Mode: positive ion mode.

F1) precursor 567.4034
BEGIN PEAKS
57.0704 (97%) <C4H9+>
67.0546 (33%) <C5H7+>
71.0858 (83%) <C5H11+>
81.0700 (61%) <C6H9+>
83.0856 (45%) <C6H11+>
85.1012 (56%) <C6H13+>
95.0855 (100%) <C7H11+>
109.1011 (50%) <C8H13+>
119.0855 (80%) <C9H11+>
143.0856 (31%) <C11H11+>
157.1012 (40%) <C12H13+>
181.1009 (35%) <C14H13+>
185.0961 (33%) <C13H13O+>
195.1167 (52%) <C15H15+>
213.1273 (31%) <C15H17O+>
223.1119 (42%) <C16H15O+>
241.1223 (30%) <C16H17O2+>
265.1585 (37%) <C19H21O+>
283.1689 (49%) <C19H23O2+>
293.1533 (35%) <C20H21O2+>
311.1640 (99%) <C20H23O3+>
567.4036 (33%) <precursor>
END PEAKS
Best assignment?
Ion formula C36H55O5+; adduct and structure open. Retention 8.0 min.

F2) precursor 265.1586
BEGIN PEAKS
95.0856 (4%) <C7H11+>
157.1012 (4%) <C12H13+>
167.0855 (4%) <C13H11+>
169.1011 (4%) <C13H13+>
171.0804 (4%) <C12H11O+>
181.1011 (10%) <C14H13+>
193.1012 (4%) <C15H13+>
195.0804 (6%) <C14H11O+>
195.1168 (12%) <C15H15+>
207.1168 (5%) <C16H15+>
209.0960 (13%) <C15H13O+>
209.1319 (5%) <C16H17+>
221.1325 (4%) <C17H17+>
223.1118 (14%) <C16H15O+>
223.1469 (6%)
232.1246 (5%) <C18H16+•>
236.1196 (4%) <C17H16O+•>
237.1281 (4%) <C17H17O+>
237.1637 (11%) <C18H21+>
247.1481 (10%) <C19H19+>
250.1352 (6%) <C18H18O+•>
265.1587 (100%) <precursor>
END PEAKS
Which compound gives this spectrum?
Ion formula C19H21O+; adduct and structure open. Retention 8.0 min.

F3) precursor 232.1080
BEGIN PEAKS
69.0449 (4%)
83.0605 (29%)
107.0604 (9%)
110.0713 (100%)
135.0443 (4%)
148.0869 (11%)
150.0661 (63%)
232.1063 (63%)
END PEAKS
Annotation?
No confident match or formula. Retention 10.5 min.

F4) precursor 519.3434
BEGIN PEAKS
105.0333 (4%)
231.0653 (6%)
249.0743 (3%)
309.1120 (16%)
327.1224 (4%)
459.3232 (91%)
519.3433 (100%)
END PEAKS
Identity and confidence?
Not annotated. Retention 8.7 min.

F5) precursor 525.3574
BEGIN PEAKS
57.0703 (20%) <C4H9+>
67.0546 (10%) <C5H7+>
69.0702 (30%) <C5H9+>
81.0700 (95%) <C6H9+>
95.0855 (100%) <C7H11+>
109.1012 (13%) <C8H13+>
137.1324 (70%) <C10H17+>
193.0493 (20%) <C10H9O4+>
229.0860 (9%) <C14H13O3+>
247.0961 (12%) <C14H15O4+>
265.0473 (30%)
265.1068 (80%) <C14H17O5+>
283.1331 (11%) <C18H19O3+>
285.1483 (6%) <C18H21O3+>
299.1640 (30%) <C19H23O3+>
333.1094 (13%)
353.2108 (17%) <C23H29O3+>
371.1257 (5%)
371.2218 (12%) <C23H31O4+>
457.2350 (7%)
507.3468 (11%) <C33H47O4+>
525.3545 (6%) <precursor>
END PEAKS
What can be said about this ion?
Ion formula probably C33H49O5+. Retention 8.1 min.

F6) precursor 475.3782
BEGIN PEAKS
69.0703 (31%) <C5H9+>
81.0701 (31%) <C6H9+>
83.0857 (10%) <C6H11+>
93.0700 (23%) <C7H9+>
95.0856 (47%) <C7H11+>
107.0856 (45%) <C8H11+>
109.1013 (32%) <C8H13+>
111.1169 (14%) <C8H15+>
121.1012 (59%)
123.1169 (10%) <C9H15+>
133.1013 (10%)
135.1168 (26%)
137.1325 (20%) <C10H17+>
139.1118 (10%)
147.1169 (10%)
149.0962 (24%) <C10H13O+>
149.1326 (44%) <C11H17+>
159.1170 (9%)
167.1431 (10%)
177.1639 (100%) <C13H21+>
201.1638 (16%) <C15H21+>
229.1953 (10%)
END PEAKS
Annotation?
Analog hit: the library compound | CC(C(O)C=CC(C)(C)O)C1CCC2(C)C3C(=O)C=C4C(CCC(O)C4(C)C)C3(C)CCC12C | [M+H]+ | delta +2.0157 | +H2. That gives C30H50O4 ([M+H]+). The link is tentative. Retention 8.6 min.

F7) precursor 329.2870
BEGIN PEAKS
55.0547 (11%) <C4H7+>
57.0703 (23%) <C4H9+>
62.9903 (6%) <CH3OS+>
69.0702 (29%) <C5H9+>
71.0858 (20%) <C5H11+>
77.0058 (4%) <C2H5OS+>
81.0701 (8%) <C6H9+>
83.0857 (31%) <C6H11+>
85.1013 (12%) <C6H13+>
91.0214 (4%) <C3H7OS+>
95.0855 (10%) <C7H11+>
97.1012 (22%) <C7H13+>
101.0419 (6%) <C5H9S+>
109.1012 (7%) <C8H13+>
111.1168 (10%) <C8H15+>
115.0577 (6%) <C6H11S+>
123.1168 (4%) <C9H15+>
133.0681 (6%) <C6H13OS+>
189.1307 (4%) <C10H21OS+>
203.1460 (4%) <C11H23OS+>
311.2746 (3%)
329.2869 (100%) <precursor>
END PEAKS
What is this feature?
C20H41OS+ fits the precursor and fragments; [M+H]+ of C20H40OS. Structure not assigned. Retention 8.2 min.

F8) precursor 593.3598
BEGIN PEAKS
57.0598 (5%)
277.0470 (17%) <C15H10NaO4+>
289.0463 (11%) <C16H10NaO4+>
317.0777 (13%) <C18H14NaO4+>
331.0931 (9%) <C19H16NaO4+>
332.1027 (30%) <C19H17NaO4+•>
333.0768 (5%)
333.1101 (100%) <C19H18NaO4+>
396.9025 (5%)
439.1907 (12%)
455.2145 (7%)
469.2320 (11%)
472.4370 (5%)
481.2350 (9%) <C30H34NaO4+>
524.2884 (14%) <C33H41NaO4+•>
END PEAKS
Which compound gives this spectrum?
Ion C38H50NaO4+, likely [M+Na]+ of C38H50O4; structure open. Retention 8.8 min.
Structure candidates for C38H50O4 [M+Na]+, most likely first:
13,14-didehydoxyisogarcinol, CC(C)=CCC1CC23CC(CC=C(C)C)C(C)(C)C(CC=C(C)C)(C(=O)C(C(=O)c4ccccc4)=C2OC1(C)C)C3=O 6%
CC(C)=CCCC1(C)C(CC=C(C)C)CC2(CC=C(C)C)C(=O)C(CC=C(C)C)=C(O)C1(C(=O)c1ccccc1)C2=O (in silico) 6%
CC(C)=CCCC1(C)C(CC=C(C)C)CC2(CC=C(C)C)C(=O)C1(CC=C(C)C)C(=O)C(C(=O)c1ccccc1)=C2O 6%
not listed 82%

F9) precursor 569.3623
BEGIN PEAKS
69.0703 (5%) <C5H9+>
105.0335 (44%) <C7H5O+>
217.0856 (4%) <C13H13O3+>
231.0652 (21%) <C13H11O4+>
249.0755 (8%)
309.1120 (100%) <C19H17O4+>
377.1746 (5%) <C24H25O4+>
END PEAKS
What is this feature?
Ion formula C38H49O4+; adduct and structure open. Retention 9.2 min.

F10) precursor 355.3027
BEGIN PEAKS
55.0547 (6%) <C4H7+>
57.0704 (12%) <C4H9+>
69.0702 (21%) <C5H9+>
71.0857 (8%) <C5H11+>
77.0057 (5%) <C2H5OS+>
81.0700 (19%) <C6H9+>
83.0857 (17%) <C6H11+>
85.1014 (6%) <C6H13+>
93.0698 (9%) <C7H9+>
95.0855 (23%) <C7H11+>
97.1011 (23%) <C7H13+>
107.0851 (6%) <C8H11+>
109.1012 (22%) <C8H13+>
111.1168 (14%) <C8H15+>
121.1011 (5%)
123.1168 (14%) <C9H15+>
135.1167 (8%)
137.1324 (5%) <C10H17+>
165.0552 (9%)
167.0701 (5%)
219.1020 (6%)
355.3027 (100%) <precursor>
END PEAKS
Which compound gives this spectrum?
C22H43OS+ fits the precursor and fragments; [M+H]+ of C22H42OS. Structure not assigned. Retention 8.7 min.

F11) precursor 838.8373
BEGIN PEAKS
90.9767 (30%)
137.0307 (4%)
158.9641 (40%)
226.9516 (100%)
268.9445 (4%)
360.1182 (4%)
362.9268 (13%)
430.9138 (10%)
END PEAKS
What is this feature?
Unassigned. Retention 11.9 min.

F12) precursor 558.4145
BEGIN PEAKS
81.0701 (43%) <C6H9+>
93.0699 (41%) <C7H9+>
95.0856 (66%) <C7H11+>
107.0855 (46%) <C8H11+>
119.0856 (47%) <C9H11+>
143.0853 (39%) <C11H11+>
145.1012 (46%)
157.1012 (46%) <C12H13+>
159.1170 (56%)
183.1165 (42%) <C14H15+>
185.0963 (41%) <C13H13O+>
187.1119 (52%) <C13H15O+>
197.0963 (43%) <C14H13O+>
225.1280 (40%) <C16H17O+>
243.1379 (53%) <C16H19O2+>
267.1739 (57%) <C19H23O+>
294.1852 (40%) <C20H24NO+>
295.1692 (72%) <C20H23O2+>
312.1960 (100%) <C20H26NO2+>
313.1794 (66%) <C20H25O3+>
330.2064 (76%) <C20H28NO3+>
558.4180 (54%) <precursor>
END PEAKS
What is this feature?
Ion formula probably C34H56NO5+. Retention 8.3 min.

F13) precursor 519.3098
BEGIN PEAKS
69.0702 (5%) <C5H9+>
81.0700 (4%) <C6H9+>
95.0854 (5%) <C7H11+>
105.0335 (32%) <C7H5O+>
137.1323 (4%)
195.0288 (4%)
217.0860 (31%) <C13H13O3+>
231.0652 (26%) <C13H11O4+>
249.0759 (14%) <C13H13O5+>
255.0651 (9%) <C15H11O4+>
273.1479 (4%) <C17H21O3+>
309.1121 (100%) <C19H17O4+>
327.1227 (15%) <C19H19O5+>
341.2114 (13%) <C22H29O3+>
445.2355 (3%)
478.3359 (4%)
END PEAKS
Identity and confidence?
Ion formula C33H43O5+; adduct and structure open. Another ion of the same compound would help confirm this. Retention 7.9 min.

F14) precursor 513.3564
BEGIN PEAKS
57.0704 (49%) <C4H9+>
81.0700 (70%) <C6H9+>
95.0855 (98%) <C7H11+>
105.0698 (63%) <C8H9+>
107.0855 (68%) <C8H11+>
109.1011 (46%) <C8H13+>
117.0697 (57%) <C9H9+>
119.0855 (77%) <C9H11+>
143.0855 (63%) <C11H11+>
155.0854 (64%) <C12H11+>
157.1011 (100%) <C12H13+>
159.1167 (72%)
161.1323 (60%) <C12H17+>
169.1010 (89%) <C13H13+>
179.0854 (49%) <C14H11+>
181.1010 (58%) <C14H13+>
185.0958 (61%) <C13H13O+>
187.1116 (98%) <C13H15O+>
193.1011 (69%) <C15H13+>
207.1167 (87%) <C16H15+>
267.1740 (48%) <C19H23O+>
295.1692 (66%) <C20H23O2+>
END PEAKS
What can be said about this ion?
Ion formula C32H49O5+; adduct and structure open. Retention 7.9 min.

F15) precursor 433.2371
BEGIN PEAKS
69.0702 (10%) <C5H9+>
105.0335 (27%) <C7H5O+>
217.0861 (9%) <C13H13O3+>
231.0652 (23%) <C13H11O4+>
249.0760 (13%)
273.1488 (6%) <C17H21O3+>
309.1122 (100%) <C19H17O4+>
365.1748 (3%)
377.1742 (4%)
END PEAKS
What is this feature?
Ion formula C28H33O4+; adduct and structure open. Class: Benzene and substituted derivatives. Retention 8.4 min.

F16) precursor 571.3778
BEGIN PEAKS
81.0701 (5%) <C6H9+>
93.0698 (4%)
95.0857 (4%) <C7H11+>
105.0334 (23%) <C7H5O+>
107.0855 (4%) <C8H11+>
109.1013 (5%) <C8H13+>
119.0856 (3%)
121.1008 (3%)
123.1165 (5%) <C9H15+>
135.1167 (4%)
177.0182 (6%) <C9H5O4+>
179.0335 (4%) <C9H7O4+>
195.0287 (48%)
219.1023 (4%)
255.0651 (100%) <C15H11O4+>
257.0808 (11%) <C15H13O4+>
309.1115 (4%) <C19H17O4+>
311.1276 (81%) <C19H19O4+>
323.1289 (4%)
325.1438 (4%)
379.1905 (5%) <C24H27O4+>
447.2522 (12%) <C29H35O4+>
END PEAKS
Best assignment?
Ion formula C38H51O4+; adduct and structure open. Retention 8.8 min.

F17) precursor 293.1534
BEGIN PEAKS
119.0855 (5%) <C9H11+>
171.0804 (4%) <C12H11O+>
181.1010 (8%) <C14H13+>
193.1011 (5%) <C15H13+>
195.0803 (6%) <C14H11O+>
195.1168 (8%) <C15H15+>
205.1009 (5%) <C16H13+>
207.1166 (5%) <C16H15+>
209.0961 (9%) <C15H13O+>
223.1119 (10%) <C16H15O+>
232.1246 (6%) <C18H16+•>
233.1322 (6%) <C18H17+>
235.1120 (5%) <C17H15O+>
237.1637 (6%) <C18H21+>
247.1482 (12%) <C19H19+>
249.1273 (5%) <C18H17O+>
251.1065 (5%) <C17H15O2+>
251.1430 (8%) <C18H19O+>
260.1195 (5%) <C19H16O+•>
265.1586 (22%) <C19H21O+>
275.1430 (14%) <C20H19O+>
293.1535 (100%) <precursor>
END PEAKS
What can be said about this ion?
Ion formula C20H21O2+; adduct and structure open. Retention 8.0 min.

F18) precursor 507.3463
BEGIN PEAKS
57.0704 (12%) <C4H9+>
67.0546 (6%) <C5H7+>
69.0702 (21%) <C5H9+>
71.0857 (3%)
81.0701 (53%) <C6H9+>
83.0859 (4%)
95.0856 (55%) <C7H11+>
109.1013 (9%) <C8H13+>
121.1010 (3%)
123.1165 (5%) <C9H15+>
135.1173 (3%)
137.1325 (32%) <C10H17+>
205.0497 (4%) <C11H9O4+>
205.0854 (4%)
229.0862 (6%) <C14H13O3+>
247.0966 (100%) <C14H15O4+>
285.1497 (4%)
353.2101 (4%) <C23H29O3+>
371.2224 (20%) <C23H31O4+>
383.2209 (3%)
489.3387 (4%)
507.3430 (35%) <precursor>
END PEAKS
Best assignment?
Ion formula probably C33H47O4+. Retention 8.7 min.

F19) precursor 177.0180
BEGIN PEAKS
53.0391 (6%)
55.0183 (3%)
81.0336 (76%)
99.0076 (10%)
107.0855 (5%)
109.0284 (100%)
121.0284 (7%) <C7H5O2+>
121.1011 (8%)
131.0127 (4%)
149.0233 (4%) <C8H5O3+>
167.0338 (4%)
177.0182 (30%) <precursor>
END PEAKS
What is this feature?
Ion formula C9H5O4+; adduct and structure open. Retention 8.0 min.

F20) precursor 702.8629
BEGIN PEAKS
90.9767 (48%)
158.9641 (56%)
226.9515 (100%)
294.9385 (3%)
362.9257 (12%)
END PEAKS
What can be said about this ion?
Not annotated. Retention 11.9 min.

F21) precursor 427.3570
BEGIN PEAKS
69.0702 (34%) <C5H9+>
81.0700 (42%) <C6H9+>
83.0856 (26%) <C6H11+>
93.0699 (21%) <C7H9+>
95.0855 (93%) <C7H11+>
97.1012 (26%) <C7H13+>
107.0854 (40%) <C8H11+>
109.1011 (100%) <C8H13+>
119.0857 (18%) <C9H11+>
121.1012 (59%)
123.1167 (39%) <C9H15+>
133.1010 (23%)
135.1168 (41%)
137.1325 (35%) <C10H17+>
147.1169 (25%)
149.1324 (39%) <C11H17+>
161.1328 (26%) <C12H17+>
163.1481 (27%) <C12H19+>
191.1789 (18%) <C14H23+>
205.1951 (49%) <C15H25+>
217.1949 (21%) <C16H25+>
427.3548 (34%) <precursor>
END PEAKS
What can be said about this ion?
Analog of Uvaol (CC1CCC2(CO)CCC3(C)C(=CCC4C5(C)CCC(O)C(C)(C)C5CCC43C)C2C1C); mass difference -16.0313, -CH4. Formula C29H46O2, [M+H]+. The link is tentative. Retention 8.7 min.

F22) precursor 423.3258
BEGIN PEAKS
81.0700 (51%) <C6H9+>
95.0855 (100%) <C7H11+>
107.0855 (57%) <C8H11+>
109.1012 (78%) <C8H13+>
119.0855 (37%) <C9H11+>
121.1011 (68%)
123.1167 (34%) <C9H15+>
133.1011 (45%)
135.1167 (43%)
145.1011 (29%)
147.1168 (41%)
149.1325 (33%) <C11H17+>
159.1168 (28%)
161.1324 (34%) <C12H17+>
163.1481 (30%) <C12H19+>
177.1637 (34%) <C13H21+>
189.1637 (50%) <C14H21+>
191.1793 (28%) <C14H23+>
201.1636 (42%) <C15H21+>
203.1794 (55%) <C15H23+>
215.1795 (33%) <C16H23+>
423.3255 (86%) <precursor>
END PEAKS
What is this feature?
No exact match. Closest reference: Katonic acid methyl ester, COC(=O)C1(C)CCC2(C)CCC3(C)C(=CCC4C5(C)CCC(O)C(C)(C)C5CCC43C)C2C1 ([M+H-H2O]+ 453.3727), shifted by -30.0470 (-C2H6). Ion formula C29H43O2+. The scaffold is a hypothesis. Retention 8.1 min.

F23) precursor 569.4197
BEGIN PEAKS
81.0700 (100%) <C6H9+>
95.0855 (71%) <C7H11+>
107.0491 (39%) <C7H7O+>
107.0855 (43%) <C8H11+>
119.0855 (46%) <C9H11+>
131.0854 (40%) <C10H11+>
143.0855 (39%) <C11H11+>
145.1011 (62%)
157.1012 (46%) <C12H13+>
159.0805 (45%) <C11H11O+>
159.1167 (62%)
169.1010 (55%) <C13H13+>
173.0960 (38%) <C12H13O+>
183.1167 (46%) <C14H15+>
185.0961 (40%) <C13H13O+>
187.1116 (63%) <C13H15O+>
197.0961 (42%) <C14H13O+>
211.1118 (44%) <C15H15O+>
225.1276 (44%) <C16H17O+>
267.1743 (50%) <C19H23O+>
295.1690 (65%) <C20H23O2+>
313.1797 (60%) <C20H25O3+>
END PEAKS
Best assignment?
Ion formula C36H57O5+; adduct and structure open. Retention 8.8 min.

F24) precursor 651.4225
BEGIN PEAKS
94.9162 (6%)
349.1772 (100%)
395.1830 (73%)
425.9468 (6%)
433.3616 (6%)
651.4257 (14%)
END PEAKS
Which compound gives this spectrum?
Unassigned. Retention 9.3 min.

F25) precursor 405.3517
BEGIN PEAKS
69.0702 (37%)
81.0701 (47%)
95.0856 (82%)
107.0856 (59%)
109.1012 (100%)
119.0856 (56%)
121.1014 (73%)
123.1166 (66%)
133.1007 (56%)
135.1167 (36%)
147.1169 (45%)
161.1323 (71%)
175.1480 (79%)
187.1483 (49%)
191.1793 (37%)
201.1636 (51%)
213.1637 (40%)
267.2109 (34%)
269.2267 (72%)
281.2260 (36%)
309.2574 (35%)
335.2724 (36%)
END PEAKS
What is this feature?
Unassigned. Retention 9.2 min.

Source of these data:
Source given for the study: environmental samples
Mass spectrometer: Q Exactive
Sample: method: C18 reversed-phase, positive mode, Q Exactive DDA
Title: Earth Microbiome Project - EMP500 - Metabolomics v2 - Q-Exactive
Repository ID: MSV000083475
